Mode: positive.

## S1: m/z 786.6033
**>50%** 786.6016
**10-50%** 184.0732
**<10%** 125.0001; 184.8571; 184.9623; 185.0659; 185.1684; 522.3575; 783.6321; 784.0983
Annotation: Level 3: PC 36:2 | C44H84NO8P | [M+H]+. tR 401 s.
Assigned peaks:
- m/z 786.6016 C44H85NO8P+ (precursor)
- m/z 522.3575 C26H53NO7P+
- m/z 184.0732 C5H15NO4P+
- m/z 125.0001 C2H6O4P+

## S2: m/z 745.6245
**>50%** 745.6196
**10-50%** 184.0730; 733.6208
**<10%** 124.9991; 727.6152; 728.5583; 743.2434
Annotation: Lipid: SM 37:1;O2 (C42H85N2O6P, [M+H]+). tR 403 s.
Assigned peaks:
- m/z 745.6196 C42H86N2O6P+ (precursor)
- m/z 184.0730 C5H15NO4P+

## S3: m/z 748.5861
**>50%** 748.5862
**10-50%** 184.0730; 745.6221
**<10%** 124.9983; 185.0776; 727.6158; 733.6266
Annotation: phosphatidylcholine; PC 33:0; C41H82NO8P; [M+H]+. Sum composition; the individual chains are not resolved. tR 403 s.
Assigned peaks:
- m/z 748.5862 C41H83NO8P+ (precursor)
- m/z 184.0730 C5H15NO4P+

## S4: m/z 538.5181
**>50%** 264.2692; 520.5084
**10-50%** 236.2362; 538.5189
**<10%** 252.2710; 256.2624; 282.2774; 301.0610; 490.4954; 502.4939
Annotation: Head-group and chain ions give ceramide: Cer 18:1;O2/16:0, C34H67NO3, [M+H]+. tR 410 s.
Assigned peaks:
- m/z 538.5189 C34H68NO3+ (precursor)
- m/z 520.5084 C34H66NO2+ (loss of H2O)
- m/z 502.4939 C34H64NO+ (loss of 2 H2O)
- m/z 282.2774 C18H36NO+
- m/z 264.2692 C18H34N+
- m/z 236.2362 C16H30N+

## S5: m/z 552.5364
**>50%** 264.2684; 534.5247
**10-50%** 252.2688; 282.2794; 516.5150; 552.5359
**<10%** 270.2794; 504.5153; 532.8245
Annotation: Lipid: Cer 18:1;O2/17:0 (C35H69NO3, [M+H]+). tR 423 s.
Assigned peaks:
- m/z 552.5359 C35H70NO3+ (precursor)
- m/z 534.5247 C35H68NO2+ (loss of H2O)
- m/z 516.5150 C35H66NO+ (loss of 2 H2O)
- m/z 504.5153 C34H66NO+ (loss of CH4O2)
- m/z 282.2794 C18H36NO+
- m/z 264.2684 C18H34N+
- m/z 252.2688 C17H34N+

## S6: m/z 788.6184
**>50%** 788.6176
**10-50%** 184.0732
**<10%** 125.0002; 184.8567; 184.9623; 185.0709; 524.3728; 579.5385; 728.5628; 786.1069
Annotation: Fragments are those of a phosphatidylcholine. Mass fits PC 36:1, C44H86NO8P, as [M+H]+. Only the total of carbons and double bonds is known. tR 431 s.
Assigned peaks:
- m/z 788.6176 C44H87NO8P+ (precursor)
- m/z 728.5628 C41H79NO7P+ (loss of C3H8O)
- m/z 579.5385 C37H71O4+
- m/z 524.3728 C26H55NO7P+
- m/z 184.0732 C5H15NO4P+
- m/z 125.0002 C2H6O4P+

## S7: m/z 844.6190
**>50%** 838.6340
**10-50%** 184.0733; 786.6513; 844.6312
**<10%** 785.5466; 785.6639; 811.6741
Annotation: Not annotated. tR 432 s.

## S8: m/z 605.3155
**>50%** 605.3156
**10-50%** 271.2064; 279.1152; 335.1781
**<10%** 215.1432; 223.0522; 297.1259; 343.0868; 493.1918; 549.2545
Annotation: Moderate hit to Bis (2,4-di-tert-butylphenyl) pentaerythritol diphosphite, CC(C)(C)c1ccc(OP2OCC3(CO2)COP(Oc2ccc(C(C)(C)C)cc2C(C)(C)C)OC3)c(C(C)(C)C)c1; C33H50O6P2 as [M+H]+. The formula is firmer than the structure. tR 433 s.
Assigned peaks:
- m/z 605.3156 C33H51O6P2+ (precursor)
- m/z 335.1781 C19H28O3P+
- m/z 271.2064 C19H27O+
- m/z 215.1432 C15H19O+

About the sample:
Run type: pooled QC
Method: QTOF positive mode
Data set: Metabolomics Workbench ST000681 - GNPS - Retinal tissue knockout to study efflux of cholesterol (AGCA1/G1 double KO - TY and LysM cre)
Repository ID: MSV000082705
